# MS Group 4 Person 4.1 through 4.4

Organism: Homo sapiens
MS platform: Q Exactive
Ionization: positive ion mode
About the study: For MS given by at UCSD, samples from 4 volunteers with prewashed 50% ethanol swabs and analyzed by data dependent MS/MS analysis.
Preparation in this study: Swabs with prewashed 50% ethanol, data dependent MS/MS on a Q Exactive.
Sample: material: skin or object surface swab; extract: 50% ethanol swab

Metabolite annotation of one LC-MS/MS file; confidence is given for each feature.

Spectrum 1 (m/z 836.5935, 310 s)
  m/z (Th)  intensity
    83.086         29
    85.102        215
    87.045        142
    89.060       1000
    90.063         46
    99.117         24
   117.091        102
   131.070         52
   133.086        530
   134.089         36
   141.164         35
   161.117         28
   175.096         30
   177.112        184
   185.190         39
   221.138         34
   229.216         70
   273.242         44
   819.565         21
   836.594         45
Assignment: Likely formula C40H82O16 ([M+NH4]+, ion C40H86NO16+). Class: Organooxygen compounds. Estimated probability 0.99.
Peaks: 85.102 C6H13+; 87.045 C4H7O2+; 89.060 C4H9O2+; 117.091 C6H13O2+; 131.070 C6H11O3+; 229.216 C14H29O2+; 273.242 C16H33O3+; 836.594 precursor
Possible structures for C40H82O16 [M+NH4]+ (probability): CCCCCCCCCCOCCOCCOCCOCCOCCOCCOCCOCCOCCOCCOCCOCCOCCOCCOCCO (0.43); not listed (0.57)

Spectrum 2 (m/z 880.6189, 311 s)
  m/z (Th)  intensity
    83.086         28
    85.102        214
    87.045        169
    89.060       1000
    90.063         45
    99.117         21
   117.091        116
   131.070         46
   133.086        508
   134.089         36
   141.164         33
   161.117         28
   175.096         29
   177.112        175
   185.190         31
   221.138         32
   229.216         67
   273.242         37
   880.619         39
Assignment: Likely formula C42H86O17 ([M+NH4]+, ion C42H90NO17+). Class: Organooxygen compounds. Estimated probability 0.95.
Peaks: 85.102 C6H13+; 87.045 C4H7O2+; 89.060 C4H9O2+; 117.091 C6H13O2+; 131.070 C6H11O3+; 229.216 C14H29O2+; 880.619 precursor
Possible structures for C42H86O17 [M+NH4]+ (probability): CCCCCCCCCCOCCOCCOCCOCCOCCOCCOCCOCCOCCOCCOCCOCCOCCOCCOCCOCCO (0.30); not listed (0.70)

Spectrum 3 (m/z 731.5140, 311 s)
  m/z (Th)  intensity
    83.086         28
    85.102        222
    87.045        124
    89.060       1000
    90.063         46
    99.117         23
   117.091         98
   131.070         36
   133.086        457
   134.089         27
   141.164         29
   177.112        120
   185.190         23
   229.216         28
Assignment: Ion formula C36H75O14+; adduct and structure open. Class: Organooxygen compounds. Estimated probability 0.95.
Peaks: 85.102 C6H13+; 87.045 C4H7O2+; 89.060 C4H9O2+; 117.091 C6H13O2+

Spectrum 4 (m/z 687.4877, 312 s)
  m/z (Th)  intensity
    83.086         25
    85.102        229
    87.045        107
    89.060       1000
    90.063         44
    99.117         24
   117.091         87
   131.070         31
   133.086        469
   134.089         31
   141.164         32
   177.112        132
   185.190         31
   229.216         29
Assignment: Ion formula C34H71O13+; adduct and structure open. Class: Organooxygen compounds. Estimated probability 0.96.
Peaks: 85.102 C6H13+; 87.045 C4H7O2+; 89.060 C4H9O2+; 117.091 C6H13O2+

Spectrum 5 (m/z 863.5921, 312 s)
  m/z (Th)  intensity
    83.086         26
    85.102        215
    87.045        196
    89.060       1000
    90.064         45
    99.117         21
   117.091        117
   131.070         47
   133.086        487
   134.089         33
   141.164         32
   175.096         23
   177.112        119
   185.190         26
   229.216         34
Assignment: Ion formula C42H87O17+; adduct and structure open. This ion alone may not settle the call. Estimated probability 0.91.
Peaks: 85.102 C6H13+; 87.045 C4H7O2+; 89.060 C4H9O2+; 117.091 C6H13O2+; 131.070 C6H11O3+

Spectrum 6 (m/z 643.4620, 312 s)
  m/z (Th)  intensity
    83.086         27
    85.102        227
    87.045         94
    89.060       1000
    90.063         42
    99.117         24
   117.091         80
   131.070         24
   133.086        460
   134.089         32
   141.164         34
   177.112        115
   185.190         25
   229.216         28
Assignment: Ion formula C32H67O12+; adduct and structure open. Class: Organooxygen compounds. Estimated probability 0.98.
Peaks: 85.102 C6H13+; 87.045 C4H7O2+; 89.060 C4H9O2+; 117.091 C6H13O2+

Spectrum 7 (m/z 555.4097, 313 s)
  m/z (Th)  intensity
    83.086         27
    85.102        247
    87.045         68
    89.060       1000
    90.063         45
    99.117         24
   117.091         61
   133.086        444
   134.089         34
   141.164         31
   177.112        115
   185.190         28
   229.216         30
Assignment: Ion formula C28H59O10+; adduct and structure open. Class: Organooxygen compounds. Estimated probability 1.00.
Peaks: 85.102 C6H13+; 87.045 C4H7O2+; 89.060 C4H9O2+; 117.091 C6H13O2+

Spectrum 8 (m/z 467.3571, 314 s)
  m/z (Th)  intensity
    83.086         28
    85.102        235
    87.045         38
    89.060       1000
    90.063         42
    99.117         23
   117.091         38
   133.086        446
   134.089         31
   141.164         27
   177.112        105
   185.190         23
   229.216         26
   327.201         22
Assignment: Ion formula C24H51O8+; adduct and structure open. Class: Organooxygen compounds. Estimated probability 1.00.
Peaks: 85.102 C6H13+; 89.060 C4H9O2+

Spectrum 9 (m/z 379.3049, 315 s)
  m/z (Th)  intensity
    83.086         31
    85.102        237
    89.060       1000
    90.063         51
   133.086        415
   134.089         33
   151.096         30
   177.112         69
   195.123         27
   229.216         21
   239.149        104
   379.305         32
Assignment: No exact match. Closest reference: Laureth-5, CCCCCCCCCCCCOCCOCCOCCOCCOCCO ([M+H]+ 407.3367), shifted by -28.0313 (-C2H4). That gives C20H42O6 ([M+H]+). Suggests C2H4 fewer (chain two carbons shorter). The formula is firmer than the structure.
Peaks: 83.086 C6H11+; 85.102 C6H13+; 89.060 C4H9O2+; 151.096 C6H15O4+; 195.123 C8H19O5+; 239.149 C10H23O6+; 379.305 precursor

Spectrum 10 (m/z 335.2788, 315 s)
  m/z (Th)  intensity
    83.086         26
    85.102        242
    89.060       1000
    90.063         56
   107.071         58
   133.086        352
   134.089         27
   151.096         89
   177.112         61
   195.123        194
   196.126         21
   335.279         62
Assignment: Ion formula C18H39O5+; adduct and structure open. Class: Organooxygen compounds. Estimated probability 1.00.
Peaks: 85.102 C6H13+; 107.071 C4H11O3+; 151.096 C6H15O4+; 195.123 C8H19O5+; 335.279 precursor

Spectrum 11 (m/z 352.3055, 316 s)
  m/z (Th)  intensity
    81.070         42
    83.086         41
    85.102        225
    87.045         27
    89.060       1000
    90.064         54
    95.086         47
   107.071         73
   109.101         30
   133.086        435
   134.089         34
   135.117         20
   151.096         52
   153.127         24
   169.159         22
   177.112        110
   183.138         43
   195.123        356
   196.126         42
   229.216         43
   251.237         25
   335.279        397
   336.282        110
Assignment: Likely formula C18H38O5 ([M+NH4]+, ion C18H42NO5+). Class: Organooxygen compounds. Estimated probability 0.97.
Peaks: 81.070 C6H9+; 83.086 C6H11+; 85.102 C6H13+; 95.086 C7H11+; 107.071 C4H11O3+; 151.096 C6H15O4+; 183.138 C11H19O2+; 195.123 C8H19O5+; 335.279 C18H39O5+
Possible structures for C18H38O5 [M+NH4]+ (probability): 2-[2-[2-(2-decoxyethoxy)ethoxy]ethoxy]ethanol, CCCCCCCCCCOCCOCCOCCOCCO (0.37); 2-[2-[2-[2-(8-methylnonoxy)ethoxy]ethoxy]ethoxy]ethanol, CC(C)CCCCCCCOCCOCCOCCOCCO (0.05); not listed (0.58)

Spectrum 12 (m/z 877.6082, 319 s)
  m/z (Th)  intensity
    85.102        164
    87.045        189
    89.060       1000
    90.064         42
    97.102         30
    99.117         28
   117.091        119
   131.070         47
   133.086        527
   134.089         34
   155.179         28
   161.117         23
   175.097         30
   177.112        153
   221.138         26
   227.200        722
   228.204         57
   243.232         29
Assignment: Ion formula C43H89O17+; adduct and structure open. This ion alone may not settle the call. Estimated probability 0.92.
Peaks: 85.102 C6H13+; 87.045 C4H7O2+; 89.060 C4H9O2+; 117.091 C6H13O2+; 131.070 C6H11O3+; 227.200 C14H27O2+

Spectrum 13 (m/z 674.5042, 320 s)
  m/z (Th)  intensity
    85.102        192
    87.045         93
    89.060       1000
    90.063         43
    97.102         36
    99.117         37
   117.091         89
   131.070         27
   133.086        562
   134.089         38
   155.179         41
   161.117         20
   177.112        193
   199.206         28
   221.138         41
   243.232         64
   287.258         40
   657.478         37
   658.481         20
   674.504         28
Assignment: Likely formula C33H68O12 ([M+NH4]+, ion C33H72NO12+). Class: Organooxygen compounds. Estimated probability 0.99.
Peaks: 85.102 C6H13+; 87.045 C4H7O2+; 89.060 C4H9O2+; 117.091 C6H13O2+; 155.179 C11H23+; 221.138 C10H21O5+; 243.232 C15H31O2+; 287.258 C17H35O3+; 674.504 precursor
Possible structures for C33H68O12 [M+NH4]+ (probability): CCCCCCCCCCCOCCOCCOCCOCCOCCOCCOCCOCCOCCOCCOCCO (0.60); not listed (0.40)

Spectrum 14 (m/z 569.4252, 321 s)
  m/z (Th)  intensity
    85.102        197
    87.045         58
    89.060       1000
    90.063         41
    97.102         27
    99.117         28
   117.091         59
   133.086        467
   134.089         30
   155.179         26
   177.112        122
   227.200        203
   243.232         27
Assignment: Ion formula C29H61O10+; adduct and structure open. Estimated probability 0.96.
Peaks: 85.102 C6H13+; 87.045 C4H7O2+; 89.060 C4H9O2+; 117.091 C6H13O2+; 227.200 C14H27O2+

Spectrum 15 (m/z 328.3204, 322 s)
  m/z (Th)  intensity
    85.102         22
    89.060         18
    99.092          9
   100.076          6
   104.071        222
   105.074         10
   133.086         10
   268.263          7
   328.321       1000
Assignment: Ion formula C20H42NO2+; adduct and structure open. Estimated probability 0.99.
Peaks: 85.102 C6H13+; 104.071 C4H10NO2+; 328.321 precursor
Possible structures for C20H41NO2 [M+H]+ (probability): carboxymethyl-hexadecyl-dimethylazanium, CCCCCCCCCCCCCCCC[N+](C)(C)CC(=O)[O-] (0.43); not listed (0.57)

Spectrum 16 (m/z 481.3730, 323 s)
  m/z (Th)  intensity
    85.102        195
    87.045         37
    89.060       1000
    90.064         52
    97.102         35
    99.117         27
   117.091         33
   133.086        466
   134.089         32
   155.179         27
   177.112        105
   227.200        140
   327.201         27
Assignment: Ion formula C25H53O8+; adduct and structure open. Class: Organooxygen compounds. Estimated probability 0.93.
Peaks: 85.102 C6H13+; 89.060 C4H9O2+; 227.200 C14H27O2+

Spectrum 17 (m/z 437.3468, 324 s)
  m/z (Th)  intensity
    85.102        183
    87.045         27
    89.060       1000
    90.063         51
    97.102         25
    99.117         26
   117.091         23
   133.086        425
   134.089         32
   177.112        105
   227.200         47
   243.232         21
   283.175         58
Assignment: Likely formula C23H48O7 ([M+H]+, ion C23H49O7+). Class: Organooxygen compounds. Estimated probability 0.99.
Peaks: 85.102 C6H13+; 89.060 C4H9O2+; 227.200 C14H27O2+; 283.175 C12H27O7+
Possible structures for C23H48O7 [M+H]+ (probability): CCCCCCCCCCCOCCOCCOCCOCCOCCOCCO (0.47); not listed (0.53)

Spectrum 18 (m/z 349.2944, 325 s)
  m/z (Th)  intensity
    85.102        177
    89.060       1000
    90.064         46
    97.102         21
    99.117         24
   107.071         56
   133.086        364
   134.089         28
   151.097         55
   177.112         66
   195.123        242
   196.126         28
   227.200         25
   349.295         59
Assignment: Likely formula C19H40O5 ([M+H]+, ion C19H41O5+). Class: Organooxygen compounds. Estimated probability 0.99.
Peaks: 85.102 C6H13+; 107.071 C4H11O3+; 151.097 C6H15O4+; 195.123 C8H19O5+; 349.295 precursor
Possible structures for C19H40O5 [M+H]+ (probability): 2-[2-[2-(2-undecoxyethoxy)ethoxy]ethoxy]ethanol, CCCCCCCCCCCOCCOCCOCCOCCO (0.43); 2-[2-[2-[2-(3-methyldecoxy)ethoxy]ethoxy]ethoxy]ethanol, CCCCCCCC(C)CCOCCOCCOCCOCCO (0.06); 2-[2-[2-[2-(2-methyldecoxy)ethoxy]ethoxy]ethoxy]ethanol, CCCCCCCCC(C)COCCOCCOCCOCCO (0.05); 2-[2-[2-[2-(9-methyldecoxy)ethoxy]ethoxy]ethoxy]ethanol, CC(C)CCCCCCCCOCCOCCOCCOCCO (0.04); 2-[2-[2-[2-(4-methyldecoxy)ethoxy]ethoxy]ethoxy]ethanol, CCCCCCC(C)CCCOCCOCCOCCOCCO (0.03); not listed (0.39)
